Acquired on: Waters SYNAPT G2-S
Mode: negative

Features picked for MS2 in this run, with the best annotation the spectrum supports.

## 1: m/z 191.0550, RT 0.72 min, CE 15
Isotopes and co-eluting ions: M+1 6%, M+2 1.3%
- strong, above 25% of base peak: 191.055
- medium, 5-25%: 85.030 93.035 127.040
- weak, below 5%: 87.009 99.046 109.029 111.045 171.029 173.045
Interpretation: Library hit: Quinic acid; C7H12O6; [M-H]-; C1(O)(C(=O)O)CC(O)C(O)C(O)C1. Belongs to Organooxygen compounds.
Peak assignments: 85.030 C4H5O2-; 87.009 C3H3O3-; 93.035 C6H5O-; 99.046 C5H7O2-; 109.029 C6H5O2-; 111.045 C6H7O2-; 127.040 C6H7O3-; 173.045 C7H9O5-; 191.055 precursor

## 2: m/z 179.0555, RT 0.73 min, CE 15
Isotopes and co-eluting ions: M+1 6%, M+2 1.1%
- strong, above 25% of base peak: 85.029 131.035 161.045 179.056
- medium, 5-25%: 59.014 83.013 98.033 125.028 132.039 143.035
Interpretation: Ion C6H11O6-, likely [M-H]- of C6H12O6; structure open.
Possible structures for C6H12O6 [M-H]- (probability): 3-deoxy-arabino-hexonic acid, O=C(O)C(O)CC(O)C(O)CO (0.24); 6-(hydroxymethyl)oxane-3,3,4,5-tetrol, OCC1OCC(O)(O)C(O)C1O (0.12); myo-Inositol, OC1C(O)C(O)C(O)C(O)C1O (0.06); other (0.58)
Peak assignments: 59.014 C2H3O2-; 83.013 C4H3O2-; 85.029 C4H5O2-; 131.035 C5H7O4-; 143.035 C6H7O4-; 161.045 C6H9O5-; 179.056 precursor

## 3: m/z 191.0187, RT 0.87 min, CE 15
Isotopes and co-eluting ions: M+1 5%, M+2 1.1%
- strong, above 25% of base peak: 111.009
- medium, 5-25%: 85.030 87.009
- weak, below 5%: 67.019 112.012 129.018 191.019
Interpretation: Level 2: Citric acid | C6H8O7 | [M-H]- | C(C(=O)O)C(O)(CC(=O)O)C(=O)O. Belongs to Organic acids and derivatives > Carboxylic acids and derivatives.
Peak assignments: 85.030 C4H5O2-; 87.009 C3H3O3-; 111.009 C5H3O3-; 129.018 C5H5O4-; 191.019 precursor

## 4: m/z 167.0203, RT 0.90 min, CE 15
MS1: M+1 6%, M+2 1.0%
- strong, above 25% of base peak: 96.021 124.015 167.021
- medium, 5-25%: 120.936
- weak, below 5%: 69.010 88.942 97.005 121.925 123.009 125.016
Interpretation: [M-H]- of C5H4N4O3: Uric acid, O=c1[nH]c(=O)c2[nH]c(O)nc2[nH]1. Class: Imidazopyrimidines.
Possible structures for C5H4N4O3 [M-H]- (probability): Uric acid, O=c1[nH]c(=O)c2[nH]c(O)nc2[nH]1 (0.93); other (0.07)
Peak assignments: 69.010 C2HN2O-; 96.021 C3H2N3O-; 97.005 C3HN2O2-; 124.015 C4H2N3O2-; 167.021 precursor

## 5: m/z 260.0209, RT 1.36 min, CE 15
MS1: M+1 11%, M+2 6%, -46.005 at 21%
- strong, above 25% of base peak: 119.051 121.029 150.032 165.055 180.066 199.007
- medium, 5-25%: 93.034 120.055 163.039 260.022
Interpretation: Composition C9H10NO6S-; not identified further. Class: Carboxylic acids and derivatives.
Peak assignments: 93.034 C6H5O-; 119.051 C8H7O-; 121.029 C7H5O2-; 163.039 C9H7O3-; 165.055 C9H9O3-; 180.066 C9H10NO3-; 199.007 C8H7O4S-; 260.022 precursor

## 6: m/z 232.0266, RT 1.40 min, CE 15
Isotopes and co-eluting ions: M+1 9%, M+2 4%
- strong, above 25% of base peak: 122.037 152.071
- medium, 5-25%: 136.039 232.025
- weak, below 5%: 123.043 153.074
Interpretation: Ion C8H10NO5S-, likely [M-H]- of C8H11NO5S; structure open. Class: Organic sulfuric acids and derivatives.
Possible structures for C8H11NO5S [M-H]- (probability): dopamine 4-O-sulfate, NCCc1ccc(OS(=O)(=O)O)c(O)c1 (0.10); dopamine 3-O-sulfate, NCCc1ccc(O)c(OS(=O)(=O)O)c1 (0.08); other (0.82)
Peak assignments: 136.039 C7H6NO2-; 152.071 C8H10NO2-

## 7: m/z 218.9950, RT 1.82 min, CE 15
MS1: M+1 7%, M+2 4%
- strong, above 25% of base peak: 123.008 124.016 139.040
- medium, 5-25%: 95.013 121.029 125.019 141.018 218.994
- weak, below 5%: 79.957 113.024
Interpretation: Ion C7H7O6S-, likely [M-H]- of C7H8O6S; structure open. Class: Organic sulfuric acids and derivatives.
Possible structures for C7H8O6S [M-H]- (probability): Methylpyrogallol sulfate 1, COc1cccc(O)c1OS(=O)(=O)O (0.09); Methylpyrogallol sulfate 2, COc1cccc(OS(=O)(=O)O)c1O (0.07); 2-methylpyrogallol sulfate, COc1c(O)cccc1OS(=O)(=O)O (0.04); other (0.80)
Peak assignments: 95.013 C5H3O2-; 113.024 C5H5O3-; 121.029 C7H5O2-; 139.040 C7H7O3-; 141.018 C6H5O4-

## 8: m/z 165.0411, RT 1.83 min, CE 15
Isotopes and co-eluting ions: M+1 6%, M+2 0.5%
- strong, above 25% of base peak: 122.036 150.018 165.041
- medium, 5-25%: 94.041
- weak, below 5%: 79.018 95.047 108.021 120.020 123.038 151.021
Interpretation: Ion C6H5N4O2-, likely [M-H]- of C6H6N4O2; structure open.
Possible structures for C6H6N4O2 [M-H]- (probability): 3-Methylxanthine, Cn1c(=O)[nH]c(=O)c2[nH]cnc21 (0.40); 7-methylxanthine, Cn1cnc2nc(O)nc(O)c21 (0.06); 4-methyl-1H-pyrazolo[4,5-d]pyrimidine-5,7-dione, Cn1c(=O)[nH]c(=O)c2[nH]ncc21 (0.06); 3-methyl-7,9-dihydropurine-6,8-dione, Cn1cnc(=O)c2[nH]c(=O)[nH]c21 (0.05); other (0.43)
Peak assignments: 94.041 C4H4N3-; 108.021 C4H2N3O-; 122.036 C5H4N3O-; 165.041 precursor

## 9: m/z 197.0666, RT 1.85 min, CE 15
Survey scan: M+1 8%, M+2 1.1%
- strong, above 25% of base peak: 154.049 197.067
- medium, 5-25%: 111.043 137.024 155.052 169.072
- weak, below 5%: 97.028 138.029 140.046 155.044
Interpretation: Ion C7H9N4O3-, likely [M-H]- of C7H10N4O3; structure open.
Possible structures for C7H10N4O3 [M-H]- (probability): CN(C=O)c1c(N)[nH]c(=O)n(C)c1=O (0.06); CNc1[nH]c(=O)[nH]c(=O)c1N(C)C=O (0.06); 6-Amino-5-(N-methylformylamino)-1-methyluracil, CN(C=O)c1c(N)n(C)c(=O)[nH]c1=O (0.04); 6-Amino-5-formamido-1,3-dimethyluracil, Cn1c(N)c(NC=O)c(=O)n(C)c1=O (0.03); other (0.81)
Peak assignments: 169.072 C6H9N4O2-; 197.067 precursor

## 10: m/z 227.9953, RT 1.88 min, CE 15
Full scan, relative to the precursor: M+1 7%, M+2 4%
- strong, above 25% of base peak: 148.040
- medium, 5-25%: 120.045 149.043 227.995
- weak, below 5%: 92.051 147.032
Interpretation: Ion C8H6NO5S-, likely [M-H]- of C8H7NO5S; structure open.
Possible structures for C8H7NO5S [M-H]- (probability): (2-oxo-1,3-dihydroindol-5-yl) hydrogen sulfate, O=C1Cc2cc(OS(=O)(=O)O)ccc2N1 (0.22); (5-hydroxy-1H-indol-6-yl) hydrogen sulfate, O=S(=O)(O)Oc1cc2[nH]ccc2cc1O (0.07); O=C1Cc2ccc(OS(=O)(=O)O)cc2N1 (in silico) (0.04); other (0.67)
Peak assignments: 120.045 C7H6NO-; 148.040 C8H6NO2-; 227.995 precursor

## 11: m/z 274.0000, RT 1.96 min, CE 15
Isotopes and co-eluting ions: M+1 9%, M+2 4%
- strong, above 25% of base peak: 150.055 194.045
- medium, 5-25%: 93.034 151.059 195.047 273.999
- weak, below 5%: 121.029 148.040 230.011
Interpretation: [M-H]- of 4-Hydroxyhippuric acid sulfate (C9H9NO7S); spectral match. C(NC(=O)c1cccc(OS(=O)(=O)O)c1)C(=O)O A positional isomer or stereoisomer could give the same spectrum.
Peak assignments: 93.034 C6H5O-; 121.029 C7H5O2-; 148.040 C8H6NO2-; 150.055 C8H8NO2-; 194.045 C9H8NO4- (piece *Oc1cccc(C(=O)NCC(=O)O)c1)

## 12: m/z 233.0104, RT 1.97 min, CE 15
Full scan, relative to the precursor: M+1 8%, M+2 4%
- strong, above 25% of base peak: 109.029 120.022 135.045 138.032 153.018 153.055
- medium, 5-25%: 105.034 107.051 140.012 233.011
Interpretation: Ion C8H9O6S-, likely [M-H]- of C8H10O6S; structure open. Class: Organic sulfuric acids and derivatives.
Possible structures for C8H10O6S [M-H]- (probability): vanillyl alcohol 4-sulfate, COc1cc(CO)ccc1OS(=O)(=O)O (0.47); other (0.53)
Peak assignments: 105.034 C7H5O-; 107.051 C7H7O-; 109.029 C6H5O2-; 135.045 C8H7O2-; 153.018 C7H5O4-; 153.055 C8H9O3-; 233.011 precursor

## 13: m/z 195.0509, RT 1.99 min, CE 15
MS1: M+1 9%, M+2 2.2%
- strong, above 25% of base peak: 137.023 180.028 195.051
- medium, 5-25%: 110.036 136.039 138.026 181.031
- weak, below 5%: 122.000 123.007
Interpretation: Ion C7H7N4O3-, likely [M-H]- of C7H8N4O3; structure open.
Possible structures for C7H8N4O3 [M-H]- (probability): 1,7-dimethyluric acid, Cn1c(=O)[nH]c2[nH]c(=O)n(C)c2c1=O (0.40); 6,8-dihydroxy-3,7-dimethylpurin-2-one, Cn1c(=O)[nH]c(=O)c2c1[nH]c(=O)n2C (0.07); 3-hydroxy-1,8-dimethyl-7H-purine-2,6-dione, Cc1nc2c([nH]1)c(=O)n(C)c(=O)n2O (0.05); 1,9-dimethyluric acid, Cn1c(=O)[nH]c2c([nH]c(=O)n2C)c1=O (0.03); other (0.45)
Peak assignments: 110.036 C4H4N3O-; 195.051 precursor

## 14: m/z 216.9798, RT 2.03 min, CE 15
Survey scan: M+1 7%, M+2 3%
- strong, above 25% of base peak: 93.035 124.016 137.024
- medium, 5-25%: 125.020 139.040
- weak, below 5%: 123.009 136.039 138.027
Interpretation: Ion C7H5O6S-, likely [M-H]- of C7H6O6S; structure open. Class: Organic sulfuric acids and derivatives.
Peak assignments: 93.035 C6H5O-; 137.024 C7H5O3-

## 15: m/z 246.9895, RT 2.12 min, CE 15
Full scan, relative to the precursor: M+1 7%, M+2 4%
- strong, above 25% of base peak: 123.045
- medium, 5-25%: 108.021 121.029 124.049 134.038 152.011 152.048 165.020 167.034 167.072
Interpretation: Ion C8H7O7S-, likely [M-H]- of C8H8O7S; structure open. Class: Organic sulfuric acids and derivatives.
Peak assignments: 121.029 C7H5O2-; 123.045 C7H7O2-; 165.020 C8H5O4-; 167.034 C8H7O4-

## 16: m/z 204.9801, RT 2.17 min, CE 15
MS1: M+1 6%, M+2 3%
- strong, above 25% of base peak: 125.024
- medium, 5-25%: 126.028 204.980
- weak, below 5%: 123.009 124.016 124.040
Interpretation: Ion C6H5O6S-, likely [M-H]- of C6H6O6S; structure open.
Possible structures for C6H6O6S [M-H]- (probability): Pyrogallol-2-O-sulfate, O=S(=O)(O)Oc1c(O)cccc1O (0.06); 4-hydroxycatechol sulfate, O=S(=O)(O)Oc1cc(O)ccc1O (0.06); Pyrogallol-1-O-sulphate, O=S(=O)(O)Oc1cccc(O)c1O (0.04); (3,4-dihydroxyphenyl) hydrogen sulfate, O=S(=O)(O)Oc1ccc(O)c(O)c1 (in silico) (0.04); other (0.80)
Peak assignments: 125.024 C6H5O3-; 204.980 precursor

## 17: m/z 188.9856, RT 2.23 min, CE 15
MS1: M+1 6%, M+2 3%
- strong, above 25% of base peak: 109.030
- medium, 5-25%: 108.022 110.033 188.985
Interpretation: Ion C6H5O5S-, likely [M-H]- of C6H6O5S; structure open. Class: Organic sulfuric acids and derivatives.
Possible structures for C6H6O5S [M-H]- (probability): Pyrocatechol sulfate, O=S(=O)(O)Oc1ccccc1O (0.46); other (0.54)
Peak assignments: 109.030 C6H5O2-; 188.985 precursor

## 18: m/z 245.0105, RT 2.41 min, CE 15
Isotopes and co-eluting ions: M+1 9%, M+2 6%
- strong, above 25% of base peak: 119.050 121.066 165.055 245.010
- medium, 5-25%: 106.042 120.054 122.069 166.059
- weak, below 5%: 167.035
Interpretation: C9H10O6S, seen as [M-H]-. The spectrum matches 3-(3-Hydroxyphenyl)propionic acid sulfate, O=C(O)CCc1cccc(OS(=O)(=O)O)c1 (MSI level 2). A positional isomer or stereoisomer could give the same spectrum. (Phenylpropanoids and polyketides / Phenylpropanoic acids).
Peak assignments: 119.050 C8H7O-; 121.066 C8H9O-; 165.055 C9H9O3- (piece *Oc1cccc(CCC(=O)O)c1); 245.010 precursor

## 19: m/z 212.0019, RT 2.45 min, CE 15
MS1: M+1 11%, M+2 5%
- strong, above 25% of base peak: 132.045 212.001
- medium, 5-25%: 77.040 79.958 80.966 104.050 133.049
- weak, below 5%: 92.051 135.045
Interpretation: Indoxyl sulfate, C8H7NO4S, [M-H]-, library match (level 2). SMILES O=S(=O)(O)Oc1c[nH]c2ccccc12.
Peak assignments: 77.040 C6H5-; 80.966 HO3S-; 104.050 C7H6N-; 132.045 C8H6NO- (piece *Oc1c[nH]c2ccccc12); 212.001 precursor

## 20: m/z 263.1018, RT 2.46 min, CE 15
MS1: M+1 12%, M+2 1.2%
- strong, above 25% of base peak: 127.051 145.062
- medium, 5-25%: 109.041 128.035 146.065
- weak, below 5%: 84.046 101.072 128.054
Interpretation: [M-H]- of Phenylacetylglutamine (C13H16N2O4); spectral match. NC(=O)CCC(NC(=O)Cc1ccccc1)C(=O)O.
Peak assignments: 84.046 C4H6NO-; 101.072 C4H9N2O-; 109.041 C5H5N2O-; 127.051 C5H7N2O2-; 128.035 C5H6NO3- (piece *C(CCC(N)=O)C(=O)O); 145.062 C5H9N2O3- (piece *NC(CCC(N)=O)C(=O)O)

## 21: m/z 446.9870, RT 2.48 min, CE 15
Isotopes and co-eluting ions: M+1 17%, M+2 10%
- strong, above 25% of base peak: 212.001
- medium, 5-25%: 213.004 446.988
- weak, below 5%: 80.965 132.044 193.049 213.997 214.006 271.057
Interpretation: Unassigned.

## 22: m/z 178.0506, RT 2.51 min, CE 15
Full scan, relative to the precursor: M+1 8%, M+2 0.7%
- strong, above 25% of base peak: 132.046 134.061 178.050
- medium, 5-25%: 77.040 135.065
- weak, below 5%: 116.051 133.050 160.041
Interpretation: Composition C9H8NO3-; not identified further.
Peak assignments: 77.040 C6H5-; 132.046 C8H6NO-; 134.061 C8H8NO-; 178.050 precursor

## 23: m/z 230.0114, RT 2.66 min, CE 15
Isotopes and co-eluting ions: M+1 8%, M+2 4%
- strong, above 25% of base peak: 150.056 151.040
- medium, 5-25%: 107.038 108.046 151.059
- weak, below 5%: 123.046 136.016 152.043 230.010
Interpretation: Ion C8H8NO5S-, likely [M-H]- of C8H9NO5S; structure open.
Possible structures for C8H9NO5S [M-H]- (probability): (3-acetamidophenyl) hydrogen sulfate, CC(=O)Nc1cccc(OS(=O)(=O)O)c1 (0.10); Captan SO3, O=C1N=C(OS(=O)(=O)O)C2CC=CCC12 (0.06); NC(=O)Cc1cccc(OS(=O)(=O)O)c1 (in silico) (0.05); other (0.79)
Peak assignments: 108.046 C6H6NO-; 150.056 C8H8NO2-; 151.040 C8H7O3-

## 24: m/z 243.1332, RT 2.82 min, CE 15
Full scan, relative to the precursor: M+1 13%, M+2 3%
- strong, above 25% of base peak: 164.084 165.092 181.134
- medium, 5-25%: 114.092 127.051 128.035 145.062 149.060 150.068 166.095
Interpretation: Ion C11H19N2O4-, likely [M-H]- of C11H20N2O4; structure open.
Possible structures for C11H20N2O4 [M-H]- (probability): hexanoylglutamine, CCCCCC(=O)NC(CCC(N)=O)C(=O)O (0.19); isocaproylglutamine, CC(C)CCC(=O)NC(CCC(N)=O)C(=O)O (0.09); other (0.72)
Peak assignments: 114.092 C6H12NO-; 127.051 C5H7N2O2-; 128.035 C5H6NO3-; 145.062 C5H9N2O3-; 149.060 C9H9O2-; 165.092 C10H13O2-; 181.134 C10H17N2O-

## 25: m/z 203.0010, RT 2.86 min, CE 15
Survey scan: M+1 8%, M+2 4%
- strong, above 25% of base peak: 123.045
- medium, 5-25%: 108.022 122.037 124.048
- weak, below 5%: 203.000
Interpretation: Composition C7H7O5S-; not identified further.
Peak assignments: 123.045 C7H7O2-

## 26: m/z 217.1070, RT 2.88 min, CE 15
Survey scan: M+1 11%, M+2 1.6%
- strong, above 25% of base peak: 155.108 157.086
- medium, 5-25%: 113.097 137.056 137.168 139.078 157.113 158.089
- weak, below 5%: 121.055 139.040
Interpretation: Composition C10H17O5-; not identified further.
Peak assignments: 113.097 C7H13O-; 139.040 C7H7O3-; 155.108 C9H15O2-; 157.086 C8H13O3-

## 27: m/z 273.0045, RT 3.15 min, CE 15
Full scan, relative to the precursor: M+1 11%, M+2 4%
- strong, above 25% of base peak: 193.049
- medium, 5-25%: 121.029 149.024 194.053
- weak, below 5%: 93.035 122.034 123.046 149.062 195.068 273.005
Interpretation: Ion C10H9O7S-, likely [M-H]- of C10H10O7S; structure open.
Peak assignments: 121.029 C7H5O2-; 149.024 C8H5O3-; 193.049 C10H9O4-; 273.005 precursor

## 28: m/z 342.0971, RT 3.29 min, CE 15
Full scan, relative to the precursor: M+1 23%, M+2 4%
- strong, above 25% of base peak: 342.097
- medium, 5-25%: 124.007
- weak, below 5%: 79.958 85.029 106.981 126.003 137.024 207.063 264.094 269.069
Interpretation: No annotation.

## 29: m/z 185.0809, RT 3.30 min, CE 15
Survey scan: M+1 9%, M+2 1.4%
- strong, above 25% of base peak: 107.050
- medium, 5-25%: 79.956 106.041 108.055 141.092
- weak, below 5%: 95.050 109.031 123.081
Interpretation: Ion C9H13O4-, likely [M-H]- of C9H14O4; structure open.
Possible structures for C9H14O4 [M-H]- (probability): 1,1-Cyclopentanediacetic acid, O=C(O)CC1(CC(=O)O)CCCC1 (0.06); 2-[3-(carboxymethyl)cyclopentyl]acetic acid, O=C(O)CC1CCC(CC(=O)O)C1 (0.04); other (0.90)
Peak assignments: 107.050 C7H7O-; 141.092 C8H13O2-

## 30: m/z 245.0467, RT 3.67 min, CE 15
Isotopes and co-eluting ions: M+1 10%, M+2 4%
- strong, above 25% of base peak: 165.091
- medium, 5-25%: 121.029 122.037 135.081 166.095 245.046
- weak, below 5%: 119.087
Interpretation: Ion C10H13O5S-, likely [M-H]- of C10H14O5S; structure open.
Possible structures for C10H14O5S [M-H]- (probability): CC(C)c1ccc(CO)cc1OS(=O)(=O)O (in silico) (0.14); other (0.86)
Peak assignments: 121.029 C7H5O2-; 135.081 C9H11O-; 165.091 C10H13O2-

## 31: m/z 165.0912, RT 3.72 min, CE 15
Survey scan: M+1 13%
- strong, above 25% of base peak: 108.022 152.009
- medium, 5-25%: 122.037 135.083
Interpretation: Ion C10H13O2-, likely [M-H]- of C10H14O2; structure open.
Possible structures for C10H14O2 [M-H]- (probability): 4-butoxyphenol, CCCCOc1ccc(O)cc1 (0.29); C=C1C(=O)C(CCC(C)C)=C1O (0.06); other (0.65)
Peak assignments: 135.083 C9H11O-

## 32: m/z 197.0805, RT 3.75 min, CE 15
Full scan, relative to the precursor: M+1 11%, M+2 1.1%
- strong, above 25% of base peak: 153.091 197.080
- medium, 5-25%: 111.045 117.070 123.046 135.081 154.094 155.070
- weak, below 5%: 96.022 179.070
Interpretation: Composition C10H13O4-; not identified further.
Peak assignments: 111.045 C6H7O2-; 117.070 C9H9-; 123.046 C7H7O2-; 135.081 C9H11O-; 153.091 C9H13O2-; 179.070 C10H11O3-; 197.080 precursor

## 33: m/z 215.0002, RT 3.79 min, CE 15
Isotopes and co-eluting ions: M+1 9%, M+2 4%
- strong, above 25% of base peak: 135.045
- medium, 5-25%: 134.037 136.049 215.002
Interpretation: Ion C8H7O5S-, likely [M-H]- of C8H8O5S; structure open.
Possible structures for C8H8O5S [M-H]- (probability): (5-ethenyl-2-hydroxyphenyl)oxidanesulfonic acid, C=Cc1ccc(O)c(OS(=O)(=O)O)c1 (0.21); (4-ethenyl-2-hydroxyphenyl) hydrogen sulfate, C=Cc1ccc(OS(=O)(=O)O)c(O)c1 (in silico) (0.05); other (0.74)
Peak assignments: 135.045 C8H7O2-; 215.002 precursor

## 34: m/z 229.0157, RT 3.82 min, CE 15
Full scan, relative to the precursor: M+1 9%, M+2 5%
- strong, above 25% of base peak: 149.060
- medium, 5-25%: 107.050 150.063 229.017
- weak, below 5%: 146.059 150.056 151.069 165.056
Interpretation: Ion C9H9O5S-, likely [M-H]- of C9H10O5S; structure open. Class: Organic sulfuric acids and derivatives.
Possible structures for C9H10O5S [M-H]- (probability): CC=Cc1cc(O)cc(OS(=O)(=O)O)c1 (in silico) (0.14); other (0.86)
Peak assignments: 107.050 C7H7O-; 149.060 C9H9O2-; 229.017 precursor

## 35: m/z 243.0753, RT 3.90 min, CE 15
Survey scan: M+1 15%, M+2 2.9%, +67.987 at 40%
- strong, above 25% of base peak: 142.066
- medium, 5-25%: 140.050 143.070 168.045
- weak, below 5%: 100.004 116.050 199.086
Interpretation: Ion C13H11N2O3-, likely [M-H]- of C13H12N2O3; structure open.
Possible structures for C13H12N2O3 [M-H]- (probability): Indolyl-3-acryloylglycine, O=C(O)CNC(=O)C=Cc1c[nH]c2ccccc12 (0.30); 2-[3-(1H-indol-2-yl)prop-2-enoylamino]acetic acid, O=C(O)CNC(=O)C=Cc1cc2ccccc2[nH]1 (0.28); other (0.42)
Peak assignments: 140.050 C10H6N-; 142.066 C10H8N-; 168.045 C11H6NO-

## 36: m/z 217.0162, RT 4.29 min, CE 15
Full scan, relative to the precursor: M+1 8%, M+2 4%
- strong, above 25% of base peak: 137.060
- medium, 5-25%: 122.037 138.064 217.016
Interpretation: Ion C8H9O5S-, likely [M-H]- of C8H10O5S; structure open. Class: Organic sulfuric acids and derivatives.
Possible structures for C8H10O5S [M-H]- (probability): (5-ethyl-2-hydroxyphenyl)oxidanesulfonic acid, CCc1ccc(O)c(OS(=O)(=O)O)c1 (0.18); 2-methoxy-4-methylphenol sulfate, COc1cc(C)ccc1OS(=O)(=O)O (0.06); (4-ethyl-2-hydroxyphenyl) hydrogen sulfate, CCc1ccc(OS(=O)(=O)O)c(O)c1 (in silico) (0.04); other (0.72)
Peak assignments: 137.060 C8H9O2-; 217.016 precursor

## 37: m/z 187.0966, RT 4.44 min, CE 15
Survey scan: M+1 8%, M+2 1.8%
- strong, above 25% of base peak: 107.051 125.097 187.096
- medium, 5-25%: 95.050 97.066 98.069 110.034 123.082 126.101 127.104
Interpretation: Tentative: Azelaic acid (C9H16O4, [M-H]-), O=C(O)CCCCCCCC(=O)O, or a close isomer. In shorthand, FA 9:1;O2.
Peak assignments: 95.050 C6H7O-; 97.066 C6H9O-; 123.082 C8H11O-; 125.097 C8H13O-; 187.096 precursor

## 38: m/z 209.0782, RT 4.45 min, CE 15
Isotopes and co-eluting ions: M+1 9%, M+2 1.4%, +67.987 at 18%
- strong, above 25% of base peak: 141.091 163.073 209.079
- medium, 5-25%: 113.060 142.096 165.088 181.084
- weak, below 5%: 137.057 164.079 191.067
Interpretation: Composition C9H14NaO4-; not identified further. Another ion of the same compound would help confirm this.
Peak assignments: 113.060 C6H9O2-; 163.073 C8H12NaO2-; 181.084 C8H14NaO3-; 209.079 precursor
